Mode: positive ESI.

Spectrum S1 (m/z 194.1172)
peaks = {135.044: (100, "C8H7O2+"), 134.891: 3, 107.050: (67, "C7H7O+"), 89.042: 2, 80.048: 3, 79.055: (11, "C6H7+"), 78.041: 3, 77.041: 33, 65.043: 2, 58.070: 7, 50.019: 3}
Result: Ion formula C11H16NO2+; adduct and structure open. tR 29.7 min.

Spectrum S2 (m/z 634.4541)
peaks = {634.449: (53, "C33H64NO10+ (precursor)"), 617.428: (100, "C33H61O10+"), 525.370: 5, 327.168: 11, 291.239: 3, 271.159: (18, "C17H21NO2+•"), 227.127: (6, "C12H19O4+"), 165.095: 8, 147.101: (54, "C7H15O3+"), 73.066: 8, 55.054: (4, "C4H7+")}
Result: C33H64NO10+; most likely C33H60O10 as [M+NH4]+. No structure assigned. tR 30.6 min.

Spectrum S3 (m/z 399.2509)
peaks = {299.159: 68, 199.073: (100, "C6H16O5P+"), 143.004: 11, 141.000: 4, 125.002: 4, 101.096: (27, "C6H13O+ (*CCOCCCC)"), 98.984: (19, "H4O4P+"), 83.086: (7, "C6H11+"), 59.047: 3, 57.073: 21, 55.056: 11}
Result: Best structure, with high confidence: Tri(butoxyethyl)phosphate, CCCCOCCOP(=O)(OCCOCCCC)OCCOCCCC (C18H39O7P, [M+H]+). Likely class: Organic phosphoric acids and derivatives. tR 30.6 min.
Chance of each structure for C18H39O7P [M+H]+: 95% Tri(butoxyethyl)phosphate, CCCCOCCOP(=O)(OCCOCCCC)OCCOCCCC; 5% none of these

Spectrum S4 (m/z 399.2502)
peaks = {399.246: 10, 299.163: (79, "C12H28O6P+"), 199.072: 100, 175.019: 8, 143.010: (7, "C2H8O5P+"), 124.995: 2, 101.098: 33, 98.981: 18, 83.085: (15, "C6H11+"), 57.077: 7, 57.069: (7, "C4H9+"), 55.060: 10, 55.053: 3}
Result: C18H39O7P, seen as [M+H]+. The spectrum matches Tri(butoxyethyl)phosphate, O(CCOCCCC)P(=O)(OCCOCCCC)OCCOCCCC (MSI level 2). (Organic acids and derivatives / Organic phosphoric acids and derivatives). tR 30.7 min.

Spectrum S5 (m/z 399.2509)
peaks = {399.247: (59, "C18H40O7P+ (precursor)"), 299.163: (60, "C12H28O6P+ (*OP(=O)(OCCOCCCC)OCCOCCCC)"), 243.103: 10, 225.082: 2, 199.072: (100, "C6H16O5P+"), 175.009: 4, 143.009: 7, 129.056: 9, 125.004: 5, 111.045: 7, 101.095: (14, "C6H13O+ (*CCOCCCC)"), 101.060: 5, 98.989: 3, 98.979: 3, 83.085: (6, "C6H11+"), 57.072: 28, 55.059: 10}
Result: C18H39O7P, seen as [M+H]+. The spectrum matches Tri(butoxyethyl)phosphate, CCCCOCCOP(=O)(OCCOCCCC)OCCOCCCC (MSI level 2). Belongs to Organic acids and derivatives > Organic phosphoric acids and derivatives. tR 30.7 min.

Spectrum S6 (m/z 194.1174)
peaks = {194.119: (29, "C11H16NO2+ (precursor)"), 135.045: (100, "C8H7O2+"), 120.083: 5, 107.048: (91, "C7H7O+"), 89.041: 7, 79.056: 12, 77.040: 24, 58.068: 9, 55.019: 3}
Result: Ion formula C11H16NO2+; adduct and structure open. tR 31.2 min.

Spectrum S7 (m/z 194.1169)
peaks = {194.117: (52, "C11H16NO2+ (precursor)"), 135.044: (86, "C8H7O2+"), 107.049: (100, "C7H7O+"), 103.052: 5, 89.040: 3, 79.057: 10, 77.041: 43, 65.038: 2, 58.072: 3, 58.066: (5, "C3H8N+"), 51.036: 3, 51.025: 6}
Result: Ion formula C11H16NO2+; adduct and structure open. tR 31.3 min.

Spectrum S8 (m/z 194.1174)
peaks = {194.118: (41, "C11H16NO2+ (precursor)"), 135.045: (100, "C8H7O2+"), 107.050: (53, "C7H7O+"), 87.048: 5, 79.057: 12, 77.042: 30, 58.067: 14, 51.026: 4}
Result: Ion formula C11H16NO2+; adduct and structure open. tR 31.3 min.

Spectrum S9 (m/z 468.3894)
peaks = {468.389: (37, "C24H54NO7+ (precursor)"), 451.362: (36, "C24H51O7+"), 283.178: (100, "C12H27O7+"), 265.161: 9, 239.152: 6, 177.122: 3, 177.108: 5, 133.084: 19, 89.062: 19}
Result: C24H54NO7+; most likely C24H50O7 as [M+NH4]+. No structure assigned. Likely class: Organooxygen compounds. tR 32.3 min.
Chance of each structure for C24H50O7 [M+NH4]+: 45% Hexaethylene glycol monododecyl ether, CCCCCCCCCCCCOCCOCCOCCOCCOCCOCCO; 4% CCCCCCCCCCC(C)OCCOCCOCCOCCOCCOCCO (in silico); 3% CCCCCCCC(CCCC)OCCOCCOCCOCCOCCOCCO; 48% none of these

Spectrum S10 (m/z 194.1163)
peaks = {194.116: (25, "C11H16NO2+ (precursor)"), 148.072: 3, 135.045: (100, "C8H7O2+"), 107.049: (97, "C7H7O+"), 106.066: 3, 79.058: 4, 77.041: 36, 58.070: 8, 51.026: 6}
Result: Ion formula C11H16NO2+; adduct and structure open. tR 32.4 min.

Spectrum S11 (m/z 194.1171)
peaks = {194.114: 40, 135.044: (100, "C8H7O2+"), 107.050: (63, "C7H7O+"), 81.032: 2, 79.053: 3, 77.038: (26, "C6H5+"), 58.070: 5, 58.064: 2, 51.027: 2}
Result: Ion formula C11H16NO2+; adduct and structure open. tR 32.4 min.

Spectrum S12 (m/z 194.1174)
peaks = {194.114: 44, 135.045: (100, "C8H7O2+"), 107.049: (76, "C7H7O+"), 87.046: 4, 79.055: (9, "C6H7+"), 77.039: (30, "C6H5+"), 58.066: (18, "C3H8N+"), 55.024: 4, 51.029: 11}
Result: Ion formula C11H16NO2+; adduct and structure open. tR 32.5 min.
Chance of each structure for C11H16NO2 [M]+: 12% (4-carboxyphenyl)methyl-trimethylazanium, C[N+](C)(C)Cc1ccc(C(=O)O)cc1; 5% C[N+](C)(C)CC(=O)c1ccc(O)cc1 (in silico); 83% none of these

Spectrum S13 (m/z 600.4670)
peaks = {600.466: (100, "C30H66NO10+ (precursor)"), 583.444: (51, "C30H63O10+"), 583.398: 6, 495.382: 2, 415.257: (9, "C18H39O10+"), 415.238: 2, 327.196: 1, 257.250: (6, "C16H33O2+"), 221.135: 2, 213.212: 5, 177.116: 2, 133.088: 14, 111.117: (3, "C8H15+"), 89.059: (9, "C4H9O2+")}
Result: Ion formula C30H66NO10+; adduct and structure open. Likely class: Organooxygen compounds. tR 32.5 min.

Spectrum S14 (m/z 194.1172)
peaks = {194.117: (51, "C11H16NO2+ (precursor)"), 135.045: (100, "C8H7O2+"), 107.050: (82, "C7H7O+"), 81.036: 3, 77.039: (52, "C6H5+"), 58.067: 14, 55.022: 4, 51.027: 8}
Result: Ion formula C11H16NO2+; adduct and structure open. tR 32.5 min.

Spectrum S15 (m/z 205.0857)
peaks = {149.024: (100, "C8H5O3+"), 121.104: 10, 121.031: 24, 95.084: 8, 91.059: 3, 87.045: (52, "C4H7O2+"), 79.052: 6, 67.053: (8, "C5H7+"), 65.039: (16, "C5H5+"), 55.055: 2}
Result: Ion formula C12H13O3+; adduct and structure open. tR 32.5 min.

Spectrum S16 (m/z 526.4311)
peaks = {526.439: (16, "C27H60NO8+ (precursor)"), 509.415: 5, 509.387: 3, 327.201: (100, "C14H31O8+"), 283.168: 6, 221.133: 5, 177.115: (21, "C11H15NO+•"), 133.088: 34, 89.061: 18}
Result: Ion formula C27H60NO8+; adduct and structure open. Likely class: Organooxygen compounds. tR 33.1 min.

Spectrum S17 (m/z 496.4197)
peaks = {479.396: (19, "C26H55O7+"), 283.177: (100, "C12H27O7+"), 239.152: 6, 195.121: 10, 177.110: 15, 133.085: 23, 89.061: 19}
Result: C26H58NO7+; most likely C26H54O7 as [M+NH4]+. No structure assigned. Likely class: Organooxygen compounds. tR 34.1 min.
Chance of each structure for C26H54O7 [M+NH4]+: 30% 3,6,9,12,15,18-Hexaoxadotriacontan-1-ol, CCCCCCCCCCCCCCOCCOCCOCCOCCOCCOCCO; 7% CCCCCCCCCCCCC(C)OCCOCCOCCOCCOCCOCCO (in silico); 63% none of these

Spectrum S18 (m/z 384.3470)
peaks = {338.341: (100, "C22H44NO+"), 321.312: 36, 303.305: (19, "C22H39+"), 226.212: 3, 184.170: 4, 177.162: 3, 163.144: 4, 153.126: 3, 149.132: (8, "C11H17+"), 139.108: 4, 137.131: 3, 135.116: (9, "C10H15+"), 125.099: 4, 121.098: 6, 114.094: 3, 111.116: 4, 109.100: 3, 107.085: 4, 97.103: 6, 95.087: 5, 93.073: 3, 85.102: 3, 83.086: (8, "C6H11+"), 81.072: 5, 71.086: (5, "C5H11+"), 69.071: 10, 57.073: 5, 55.057: 6}
Result: C23H46NO3+; most likely C23H45NO3 as [M+H]+. No structure assigned. Likely class: Fatty Acyls. tR 34.5 min.

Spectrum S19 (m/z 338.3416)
peaks = {338.343: (100, "C22H44NO+ (precursor)"), 321.316: (38, "C22H41O+"), 303.303: (42, "C22H39+"), 177.167: 8, 163.148: (12, "C12H19+"), 149.130: 15, 135.118: (17, "C10H15+"), 128.108: (8, "C7H14NO+"), 125.096: (7, "C8H13O+"), 123.118: (7, "C9H15+"), 121.101: (12, "C9H13+"), 111.118: (8, "C8H15+"), 111.081: (7, "C7H11O+"), 109.100: (9, "C8H13+"), 107.087: (9, "C8H11+"), 100.076: (7, "C5H10NO+"), 97.102: (23, "C7H13+"), 97.065: (9, "C6H9O+"), 95.086: (14, "C7H11+"), 93.071: (8, "C7H9+"), 83.087: (23, "C6H11+"), 81.070: (13, "C6H9+"), 79.057: 7, 71.088: 10, 69.072: 26, 67.056: 12, 57.073: 19, 55.057: 22}
Result: C22H44NO+; most likely C22H43NO as [M+H]+. No structure assigned. Likely class: Fatty Acyls. tR 34.5 min.

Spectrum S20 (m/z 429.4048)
peaks = {384.346: 2, 338.341: (100, "C22H44NO+"), 321.314: (27, "C22H41O+"), 303.305: (16, "C22H39+"), 149.132: 4, 135.117: 3, 97.104: 2, 83.086: 2, 69.072: 3}
Result: Ion formula C25H53N2O3+; adduct and structure open. tR 34.6 min.

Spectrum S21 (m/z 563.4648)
peaks = {563.471: (20, "C35H63O5+ (precursor)"), 507.425: 14, 507.405: (10, "C31H55O5+"), 293.170: 11, 237.112: (89, "C13H17O4+"), 209.117: (100, "C12H17O3+"), 191.104: 30, 180.112: 9}
Result: C35H63O5+; most likely C35H62O5 as [M+H]+. No structure assigned. tR 34.6 min.

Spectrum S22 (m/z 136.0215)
peaks = {136.021: (100, "C7H6NS+ (precursor)"), 121.086: 6, 120.079: 16, 119.026: 2, 117.054: 2, 109.010: (51, "C6H5S+"), 108.004: 4, 107.071: 1, 106.064: 3, 94.898: 3, 93.062: 3, 93.055: 5, 92.047: 3, 91.058: 1, 80.047: 2, 78.035: 4, 77.038: (18, "C6H5+"), 68.979: (20, "C3HS+"), 65.040: 36, 65.019: 1, 59.930: 2, 53.043: 2, 51.031: 4, 51.024: 6, 50.017: 2}
Result: Ion formula C7H6NS+; adduct and structure open. tR 34.8 min.

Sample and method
Source given for the study: vinegar
Mass spectrometer: Agilent 5977B,  TripleTOF5600
Sample metadata: material: commercial vinegar
Project: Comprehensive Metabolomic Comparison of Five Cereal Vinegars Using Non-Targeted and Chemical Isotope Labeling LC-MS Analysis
